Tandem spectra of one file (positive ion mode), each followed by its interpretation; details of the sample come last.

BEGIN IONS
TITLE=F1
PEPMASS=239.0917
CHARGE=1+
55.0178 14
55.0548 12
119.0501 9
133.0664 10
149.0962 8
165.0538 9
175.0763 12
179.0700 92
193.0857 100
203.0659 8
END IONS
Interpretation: C12H15O5+; most likely C12H14O5 as [M+H]+. No structure assigned. (p = 0.77).
Possible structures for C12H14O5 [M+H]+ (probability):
  3-carboxy-4-methyl-5-propylene-2-furanpropanoic acid, CC=Cc1oc(CCC(=O)O)c(C(=O)O)c1C, p=0.40
  3,4-dimethyl-5-carboxyethyl-2-furanacrylic acid, Cc1c(C=CC(=O)O)oc(CCC(=O)O)c1C, p=0.05
  other, p=0.55
Peak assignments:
  m/z 193.0857 C11H13O3+ (loss of CH2O2)
  m/z 179.0700 C10H11O3+ (loss of C2H4O2)
  m/z 165.0538 C9H9O3+ (loss of C3H6O2)
  m/z 149.0962 C10H13O+ (loss of C2H2O4)
  m/z 55.0548 C4H7+ (loss of C8H8O5)
  m/z 55.0178 C3H3O+ (loss of C9H12O4)

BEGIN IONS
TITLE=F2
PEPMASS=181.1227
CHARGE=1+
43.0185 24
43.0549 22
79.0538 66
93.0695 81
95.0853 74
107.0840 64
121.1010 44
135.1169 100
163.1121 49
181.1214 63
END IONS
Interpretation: Ion formula C11H17O2+; adduct and structure open. (p = 1.00).
Peak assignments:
  m/z 181.1214 C11H17O2+ (precursor)
  m/z 163.1121 C11H15O+ (loss of H2O)
  m/z 135.1169 C10H15+ (loss of CH2O2)
  m/z 121.1010 C9H13+ (loss of C2H4O2)
  m/z 95.0853 C7H11+ (loss of C4H6O2)
  m/z 93.0695 C7H9+ (loss of C4H8O2)
  m/z 79.0538 C6H7+ (loss of C5H10O2)
  m/z 43.0549 C3H7+ (loss of C8H10O2)
  m/z 43.0185 C2H3O+ (loss of C9H14O)

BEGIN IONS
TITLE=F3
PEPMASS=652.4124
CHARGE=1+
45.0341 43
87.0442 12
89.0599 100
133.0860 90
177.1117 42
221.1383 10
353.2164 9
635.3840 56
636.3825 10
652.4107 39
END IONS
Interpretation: [M+NH4]+ of C28H58O15. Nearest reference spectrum HO-PEG14-OH, O(CCOCCOCCOCCO)CCOCCOCCOCCOCCOCCOCCOCCOCCOCCO; the fit is partial, so an isomer is as likely.
Peak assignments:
  m/z 652.4107 C28H62NO15+ (precursor)
  m/z 353.2164 C16H33O8+
  m/z 221.1383 C10H21O5+
  m/z 177.1117 C8H17O4+
  m/z 133.0860 C6H13O3+
  m/z 89.0599 C4H9O2+
  m/z 87.0442 C4H7O2+

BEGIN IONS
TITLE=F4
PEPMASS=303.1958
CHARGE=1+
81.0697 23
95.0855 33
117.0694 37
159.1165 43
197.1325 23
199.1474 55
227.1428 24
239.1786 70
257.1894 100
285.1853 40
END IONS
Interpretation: Ion formula C19H27O3+; adduct and structure open. (p = 1.00).
Peak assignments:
  m/z 285.1853 C19H25O2+ (loss of H2O)
  m/z 257.1894 C18H25O+ (loss of CH2O2)
  m/z 239.1786 C18H23+ (loss of CH2O2 + H2O)
  m/z 227.1428 C16H19O+ (loss of C3H8O2)
  m/z 199.1474 C15H19+ (loss of C4H8O3)
  m/z 197.1325 C15H17+ (loss of C4H10O3)
  m/z 159.1165 C12H15+ (loss of C7H12O3)
  m/z 117.0694 C9H9+ (loss of C10H18O3)
  m/z 95.0855 C7H11+
  m/z 81.0697 C6H9+

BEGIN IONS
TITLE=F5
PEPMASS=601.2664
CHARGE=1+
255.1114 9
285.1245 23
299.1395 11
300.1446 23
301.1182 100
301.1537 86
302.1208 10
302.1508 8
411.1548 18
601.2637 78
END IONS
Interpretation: C33H37N4O7+; most likely C33H36N4O7 as [M+H]+. No structure assigned. Class: Tetrapyrroles and derivatives. (p = 0.93).
Peak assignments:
  m/z 601.2637 C33H37N4O7+ (precursor)
  m/z 411.1548 C22H23N2O6+ (loss of C11H14N2O)
  m/z 301.1537 C17H21N2O3+
  m/z 301.1182 C16H17N2O4+
  m/z 300.1446 C14H22NO6+
  m/z 299.1395 C17H19N2O3+

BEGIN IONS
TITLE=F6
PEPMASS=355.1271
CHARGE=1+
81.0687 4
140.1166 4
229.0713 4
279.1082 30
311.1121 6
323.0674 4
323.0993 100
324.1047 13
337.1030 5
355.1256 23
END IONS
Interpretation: No annotation.

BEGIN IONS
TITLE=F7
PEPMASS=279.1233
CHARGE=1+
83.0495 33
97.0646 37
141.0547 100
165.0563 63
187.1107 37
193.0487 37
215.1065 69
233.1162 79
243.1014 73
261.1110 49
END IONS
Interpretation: C15H19O5+; most likely C15H18O5 as [M+H]+. No structure assigned. (p = 0.91).
Possible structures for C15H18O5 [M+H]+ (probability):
  Nigbeauvin D, CC=CC=CC1OC=C2C(=CC(=O)C(C)(O)C2O)C1O, p=0.17
  other, p=0.83
Peak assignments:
  m/z 261.1110 C15H17O4+ (loss of H2O)
  m/z 243.1014 C15H15O3+ (loss of 2 H2O)
  m/z 233.1162 C14H17O3+ (loss of CH2O2)
  m/z 215.1065 C14H15O2+ (loss of CH2O2 + H2O)
  m/z 193.0487 C10H9O4+ (loss of C5H10O)
  m/z 187.1107 C13H15O+ (loss of C2H4O4)
  m/z 141.0547 C7H9O3+ (loss of C8H10O2)
  m/z 97.0646 C6H9O+ (loss of C9H10O4)
  m/z 83.0495 C5H7O+ (loss of C10H12O4)

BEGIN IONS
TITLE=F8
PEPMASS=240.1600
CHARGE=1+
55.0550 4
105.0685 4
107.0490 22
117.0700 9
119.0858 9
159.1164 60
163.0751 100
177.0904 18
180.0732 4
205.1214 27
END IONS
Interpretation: Formula C13H18O3, ion [M+NH4]+. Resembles 2-Hydroxyibuprofen (CC(C(=O)O)c1ccc(CC(C)(C)O)cc1) but not peak for peak; possibly an isomer.
Peak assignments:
  m/z 205.1214 C13H17O2+ (loss of H2O + NH3)
  m/z 163.0751 C10H11O2+ (loss of C3H11NO)
  m/z 159.1164 C12H15+ (loss of CH7NO3)
  m/z 119.0858 C9H11+ (loss of C4H11NO3)
  m/z 117.0700 C9H9+ (loss of C4H13NO3)
  m/z 107.0490 C7H7O+ (loss of C6H15NO2)

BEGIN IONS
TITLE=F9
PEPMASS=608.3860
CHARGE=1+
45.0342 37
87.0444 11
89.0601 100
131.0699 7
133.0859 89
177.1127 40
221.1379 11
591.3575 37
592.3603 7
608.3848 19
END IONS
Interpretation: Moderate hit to HO-PEG13-OH, OCCOCCOCCOCCOCCOCCOCCOCCOCCOCCOCCOCCOCCO; C26H54O14 as [M+NH4]+. The formula is firmer than the structure.
Peak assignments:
  m/z 608.3848 C26H58NO14+ (precursor)
  m/z 221.1379 C10H21O5+
  m/z 177.1127 C8H17O4+
  m/z 133.0859 C6H13O3+
  m/z 89.0601 C4H9O2+
  m/z 87.0444 C4H7O2+

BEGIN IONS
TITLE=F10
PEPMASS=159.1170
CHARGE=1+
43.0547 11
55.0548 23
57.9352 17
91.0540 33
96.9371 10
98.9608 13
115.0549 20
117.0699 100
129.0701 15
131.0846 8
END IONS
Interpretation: Ion formula C12H15+; adduct and structure open. (p = 0.99).
Peak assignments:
  m/z 131.0846 C10H11+ (loss of C2H4)
  m/z 129.0701 C10H9+ (loss of C2H6)
  m/z 117.0699 C9H9+ (loss of C3H6)
  m/z 115.0549 C9H7+ (loss of C3H8)
  m/z 91.0540 C7H7+ (loss of C5H8)
  m/z 55.0548 C4H7+ (loss of C8H8)
  m/z 43.0547 C3H7+ (loss of C9H8)

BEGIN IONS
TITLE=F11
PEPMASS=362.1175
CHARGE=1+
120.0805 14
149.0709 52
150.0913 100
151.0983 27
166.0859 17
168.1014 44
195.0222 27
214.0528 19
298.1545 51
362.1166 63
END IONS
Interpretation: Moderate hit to Omeprazole sulfone, COc1ccc2[nH]c(S(=O)(=O)Cc3ncc(C)c(OC)c3C)nc2c1; C17H19N3O4S as [M+H]+. The formula is firmer than the structure.
Peak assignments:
  m/z 362.1166 C17H20N3O4S+ (precursor)
  m/z 298.1545 C17H20N3O2+ (loss of O2S)
  m/z 214.0528 C9H12NO3S+ (loss of C8H8N2O)
  m/z 168.1014 C9H14NO2+ (loss of C8H6N2O2S)
  m/z 166.0859 C9H12NO2+ (loss of C8H8N2O2S)
  m/z 151.0983 C9H13NO+•
  m/z 150.0913 C9H12NO+
  m/z 149.0709 C8H9N2O+
  m/z 120.0805 C8H10N+

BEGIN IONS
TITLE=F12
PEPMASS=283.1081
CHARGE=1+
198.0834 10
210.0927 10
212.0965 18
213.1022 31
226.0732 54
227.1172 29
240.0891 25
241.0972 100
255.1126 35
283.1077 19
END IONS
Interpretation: Ion formula C16H15N2O3+; adduct and structure open. (p = 0.99).
Peak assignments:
  m/z 283.1077 C16H15N2O3+ (precursor)
  m/z 255.1126 C15H15N2O2+ (loss of CO)
  m/z 241.0972 C14H13N2O2+ (loss of C2H2O)
  m/z 240.0891 C14H12N2O2+•
  m/z 227.1172 C14H15N2O+ (loss of C2O2)
  m/z 226.0732 C13H10N2O2+•
  m/z 213.1022 C13H13N2O+ (loss of C3H2O2)

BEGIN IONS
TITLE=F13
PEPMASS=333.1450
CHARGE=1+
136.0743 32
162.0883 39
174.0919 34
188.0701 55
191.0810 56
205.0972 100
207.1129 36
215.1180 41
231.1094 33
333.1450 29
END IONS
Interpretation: Ion formula probably C17H21N2O5+. (p = 0.52).
Peak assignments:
  m/z 333.1450 C17H21N2O5+ (precursor)
  m/z 215.1180 C13H15N2O+ (loss of C4H6O4)
  m/z 207.1129 C11H15N2O2+ (loss of C6H6O3)
  m/z 205.0972 C11H13N2O2+ (loss of C6H8O3)
  m/z 191.0810 C10H11N2O2+ (loss of C7H10O3)
  m/z 188.0701 C11H10NO2+ (loss of C6H11NO3)
  m/z 174.0919 C11H12NO+ (loss of C6H9NO4)

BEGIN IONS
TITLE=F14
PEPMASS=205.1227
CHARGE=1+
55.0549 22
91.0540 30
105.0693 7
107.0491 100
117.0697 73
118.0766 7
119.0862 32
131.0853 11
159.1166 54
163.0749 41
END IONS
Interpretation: Ion formula C13H17O2+; adduct and structure open. Class: Phenylpropanoic acids. (p = 1.00).
Peak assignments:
  m/z 163.0749 C10H11O2+ (loss of C3H6)
  m/z 159.1166 C12H15+ (loss of CH2O2)
  m/z 131.0853 C10H11+ (loss of C3H6O2)
  m/z 119.0862 C9H11+ (loss of C4H6O2)
  m/z 117.0697 C9H9+ (loss of C4H8O2)
  m/z 107.0491 C7H7O+ (loss of C6H10O)
  m/z 105.0693 C8H9+ (loss of C5H8O2)
  m/z 91.0540 C7H7+ (loss of C6H10O2)
  m/z 55.0549 C4H7+ (loss of C9H10O2)

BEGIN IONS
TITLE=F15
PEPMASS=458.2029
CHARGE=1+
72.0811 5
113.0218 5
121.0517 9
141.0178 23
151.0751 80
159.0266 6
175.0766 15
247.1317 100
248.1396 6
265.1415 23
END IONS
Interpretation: C21H32NO10+; most likely C21H28O10 as [M+NH4]+. No structure assigned. (p = 0.96).
Possible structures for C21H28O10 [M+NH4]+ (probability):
  gamma-CEHC glucuronide, Cc1c(OC2OC(C(=O)O)C(O)C(O)C2O)cc2c(c1C)OC(C)(CCC(=O)O)CC2, p=0.45
  other, p=0.55
Peak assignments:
  m/z 247.1317 C15H19O3+
  m/z 151.0751 C9H11O2+
  m/z 141.0178 C6H5O4+

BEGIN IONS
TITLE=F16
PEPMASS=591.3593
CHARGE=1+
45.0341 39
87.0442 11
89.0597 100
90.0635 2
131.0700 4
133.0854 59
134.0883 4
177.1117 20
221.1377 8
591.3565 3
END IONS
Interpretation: Level 3: C26H54O14 | [M+H]+ | HO-PEG13-OH or isomer | OCCOCCOCCOCCOCCOCCOCCOCCOCCOCCOCCOCCOCCO.
Peak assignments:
  m/z 591.3565 C26H55O14+ (precursor)
  m/z 221.1377 C10H21O5+
  m/z 177.1117 C8H17O4+
  m/z 133.0854 C6H13O3+
  m/z 131.0700 C6H11O3+
  m/z 89.0597 C4H9O2+
  m/z 87.0442 C4H7O2+

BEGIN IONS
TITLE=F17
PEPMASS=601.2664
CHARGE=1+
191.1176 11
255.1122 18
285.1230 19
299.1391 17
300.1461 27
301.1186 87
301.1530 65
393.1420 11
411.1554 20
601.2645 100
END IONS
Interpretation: C33H37N4O7+; most likely C33H36N4O7 as [M+H]+. No structure assigned. (p = 0.94).
Peak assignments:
  m/z 601.2645 C33H37N4O7+ (precursor)
  m/z 411.1554 C22H23N2O6+ (loss of C11H14N2O)
  m/z 301.1530 C14H23NO6+•
  m/z 301.1186 C16H17N2O4+
  m/z 300.1461 C17H20N2O3+•
  m/z 299.1391 C17H19N2O3+
  m/z 285.1230 C16H17N2O3+
  m/z 255.1122 C15H15N2O2+
  m/z 191.1176 C11H15N2O+

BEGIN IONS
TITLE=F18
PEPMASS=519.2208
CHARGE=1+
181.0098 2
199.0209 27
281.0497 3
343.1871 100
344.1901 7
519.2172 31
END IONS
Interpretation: C25H36NaO10+; most likely C25H36O10 as [M+Na]+. No structure assigned. (p = 0.93).
Peak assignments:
  m/z 519.2172 C25H36NaO10+ (precursor)
  m/z 343.1871 C19H28NaO4+ (loss of C6H8O6)
  m/z 199.0209 C6H8NaO6+

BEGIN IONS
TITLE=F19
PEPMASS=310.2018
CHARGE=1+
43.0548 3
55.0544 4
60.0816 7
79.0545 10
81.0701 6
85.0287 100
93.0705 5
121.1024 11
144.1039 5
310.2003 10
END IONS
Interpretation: [M+H]+ of CAR 10:3, C17H27NO4 (rule-based lipid annotation). The chain is known only by its carbons and double bonds.
Peak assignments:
  m/z 310.2003 C17H28NO4+ (precursor)
  m/z 93.0705 C7H9+
  m/z 85.0287 C4H5O2+
  m/z 81.0701 C6H9+
  m/z 79.0545 C6H7+
  m/z 60.0816 C3H10N+

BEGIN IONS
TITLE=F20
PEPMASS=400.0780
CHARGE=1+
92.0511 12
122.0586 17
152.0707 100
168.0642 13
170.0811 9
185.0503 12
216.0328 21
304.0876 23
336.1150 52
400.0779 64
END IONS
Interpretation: C16H16F2N3O5S+; most likely C16H15F2N3O5S as [M+H]+. No structure assigned. (p = 0.99).
Possible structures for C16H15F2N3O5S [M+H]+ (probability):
  COc1ccnc(CS(=O)(=O)c2nc3ccc(OC(F)F)cc3[nH]2)c1OC, p=0.47
  COc1cc[n+]([O-])c(CS(=O)c2nc3ccc(OC(F)F)cc3[nH]2)c1OC, p=0.21
  other, p=0.32
Peak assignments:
  m/z 400.0779 C16H16F2N3O5S+ (precursor)
  m/z 336.1150 C16H16F2N3O3+ (loss of O2S)
  m/z 185.0503 C11H6FN2+
  m/z 92.0511 C3H7FNO+

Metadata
Sample origin: Homo sapiens
Acquired on: 6545 Q-TOF LC/MS
Study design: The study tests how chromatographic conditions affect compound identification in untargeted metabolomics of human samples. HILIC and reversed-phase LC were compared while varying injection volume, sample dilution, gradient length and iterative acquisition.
This injection: dose: 15 uL injection
Data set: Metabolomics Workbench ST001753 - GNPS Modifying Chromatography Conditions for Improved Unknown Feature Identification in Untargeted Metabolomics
